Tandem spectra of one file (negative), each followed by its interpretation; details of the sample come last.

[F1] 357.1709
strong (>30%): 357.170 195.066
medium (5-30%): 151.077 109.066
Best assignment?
Likely formula C21H26O5 ([M-H]-, ion C21H25O5-).
Annotated peaks: 109.066: C7H9O-; 151.077: C9H11O2-; 195.066: C10H11O4-; 357.170: C21H25O5- (precursor)

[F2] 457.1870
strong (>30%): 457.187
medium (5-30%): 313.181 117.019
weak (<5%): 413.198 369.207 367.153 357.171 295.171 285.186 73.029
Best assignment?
The ion is C25H29O8-.
Annotated peaks: 73.029: C3H5O2-; 117.019: C4H5O4-; 285.186: C19H25O2-; 295.171: C20H23O2-; 313.181: C20H25O3-; 357.171: C21H25O5-; 369.207: C23H29O4-; 457.187: C25H29O8- (precursor)

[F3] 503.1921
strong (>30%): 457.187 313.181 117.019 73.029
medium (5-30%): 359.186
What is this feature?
The ion is C26H31O10-.
Annotated peaks: 73.029: C3H5O2-; 117.019: C4H5O4-; 313.181: C20H25O3-; 359.186: C21H27O5-; 457.187: C25H29O8-

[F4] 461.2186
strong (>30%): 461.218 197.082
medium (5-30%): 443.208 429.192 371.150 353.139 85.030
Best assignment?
The ion is C25H33O8-. Another ion of the same compound would help confirm this.
Annotated peaks: 85.030: C4H5O2-; 197.082: C10H13O4-; 371.150: C21H23O6-; 429.192: C24H29O7-; 443.208: C25H31O7-; 461.218: C25H33O8- (precursor)

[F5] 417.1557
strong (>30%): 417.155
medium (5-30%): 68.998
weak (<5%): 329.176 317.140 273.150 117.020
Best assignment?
The ion is C22H25O8-.
Annotated peaks: 68.998: C3HO2-; 117.020: C4H5O4-; 273.150: C17H21O3-; 317.140: C18H21O5-; 329.176: C20H25O4-; 417.155: C22H25O8- (precursor)

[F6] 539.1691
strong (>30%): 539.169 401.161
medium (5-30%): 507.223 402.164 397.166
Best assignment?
The ion is C26H32ClO10-. Another ion of the same compound would help confirm this.
Annotated peaks: 397.166: C23H25O6-; 401.161: C22H25O7-; 539.169: C26H32ClO10- (precursor)

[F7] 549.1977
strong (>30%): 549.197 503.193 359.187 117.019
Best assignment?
The ion is C27H33O12-.
Annotated peaks: 117.019: C4H5O4-; 359.187: C21H27O5-; 503.193: C26H31O10-; 549.197: C27H33O12- (precursor)

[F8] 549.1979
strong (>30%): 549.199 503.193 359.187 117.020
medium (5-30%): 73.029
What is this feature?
The ion is C27H33O12-.
Annotated peaks: 73.029: C3H5O2-; 117.020: C4H5O4-; 359.187: C21H27O5-; 503.193: C26H31O10-; 549.199: C27H33O12- (precursor)

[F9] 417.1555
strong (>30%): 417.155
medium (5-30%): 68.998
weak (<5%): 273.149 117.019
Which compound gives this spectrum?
The ion is C22H25O8-.
Annotated peaks: 68.998: C3HO2-; 117.019: C4H5O4-; 273.149: C17H21O3-; 417.155: C22H25O8- (precursor)

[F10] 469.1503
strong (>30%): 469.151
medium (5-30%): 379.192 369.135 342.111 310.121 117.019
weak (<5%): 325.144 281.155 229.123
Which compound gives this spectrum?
Ion formula probably C25H25O9-.
Annotated peaks: 117.019: C4H5O4-; 229.123: C15H17O2-; 281.155: C19H21O2-; 310.121: C19H18O4-•; 325.144: C20H21O4-; 342.111: C19H18O6-•; 369.135: C21H21O6-; 469.151: C25H25O9- (precursor)

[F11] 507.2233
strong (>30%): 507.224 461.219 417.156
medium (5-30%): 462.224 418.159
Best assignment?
The ion is C26H35O10-.
Annotated peaks: 417.156: C22H25O8-; 461.219: C25H33O8-; 507.224: C26H35O10- (precursor)

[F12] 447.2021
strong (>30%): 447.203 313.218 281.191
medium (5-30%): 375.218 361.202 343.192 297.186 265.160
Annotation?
Likely formula C24H32O8 ([M-H]-, ion C24H31O8-).
Annotated peaks: 265.160: C19H21O-; 281.191: C20H25O-; 297.186: C20H25O2-; 313.218: C21H29O2-; 343.192: C21H27O4-; 361.202: C21H29O5-; 375.218: C22H31O5-; 447.203: C24H31O8- (precursor)

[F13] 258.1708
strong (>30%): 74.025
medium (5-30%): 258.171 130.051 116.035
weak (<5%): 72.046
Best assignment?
The ion is C13H24NO4-. Likely class: Carboxylic acids and derivatives.
Annotated peaks: 74.025: C2H4NO2-; 116.035: C4H6NO3-; 130.051: C5H8NO3-; 258.171: C13H24NO4- (precursor)

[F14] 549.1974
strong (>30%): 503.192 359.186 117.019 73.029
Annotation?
The ion is C27H33O12-.
Annotated peaks: 73.029: C3H5O2-; 117.019: C4H5O4-; 359.186: C21H27O5-; 503.192: C26H31O10-

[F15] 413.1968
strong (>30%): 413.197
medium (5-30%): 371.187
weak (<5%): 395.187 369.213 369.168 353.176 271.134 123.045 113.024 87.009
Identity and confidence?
The ion is C24H29O6-.
Annotated peaks: 87.009: C3H3O3-; 113.024: C5H5O3-; 123.045: C7H7O2-; 271.134: C17H19O3-; 353.176: C22H25O4-; 371.187: C22H27O5-; 395.187: C24H27O5-; 413.197: C24H29O6- (precursor)

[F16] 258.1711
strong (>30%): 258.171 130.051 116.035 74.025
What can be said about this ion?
Likely formula C13H25NO4 ([M-H]-, ion C13H24NO4-). Likely class: Carboxylic acids and derivatives.
Annotated peaks: 74.025: C2H4NO2-; 116.035: C4H6NO3-; 130.051: C5H8NO3-; 258.171: C13H24NO4- (precursor)
Chance of each structure for C13H25NO4 [M-H]-: 3-hydroxyundecanoyl glycine, CCCCCCCCC(O)CC(=O)NCC(=O)O (in silico) 11%; none of these 89%

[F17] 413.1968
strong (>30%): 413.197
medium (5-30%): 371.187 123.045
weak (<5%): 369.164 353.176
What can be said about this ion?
The ion is C24H29O6-.
Annotated peaks: 123.045: C7H7O2-; 353.176: C22H25O4-; 371.187: C22H27O5-; 413.197: C24H29O6- (precursor)

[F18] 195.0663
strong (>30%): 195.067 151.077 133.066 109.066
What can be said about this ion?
Likely formula C10H12O4 ([M-H]-, ion C10H11O4-).
Annotated peaks: 109.066: C7H9O-; 133.066: C9H9O-; 151.077: C9H11O2-; 195.067: C10H11O4- (precursor)

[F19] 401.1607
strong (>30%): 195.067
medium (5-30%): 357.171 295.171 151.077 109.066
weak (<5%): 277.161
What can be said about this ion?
The ion is C22H25O7-.
Annotated peaks: 109.066: C7H9O-; 151.077: C9H11O2-; 195.067: C10H11O4-; 295.171: C20H23O2-; 357.171: C21H25O5-

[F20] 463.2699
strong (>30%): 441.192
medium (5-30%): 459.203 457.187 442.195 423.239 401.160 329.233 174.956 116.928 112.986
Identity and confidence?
No confident match or formula.
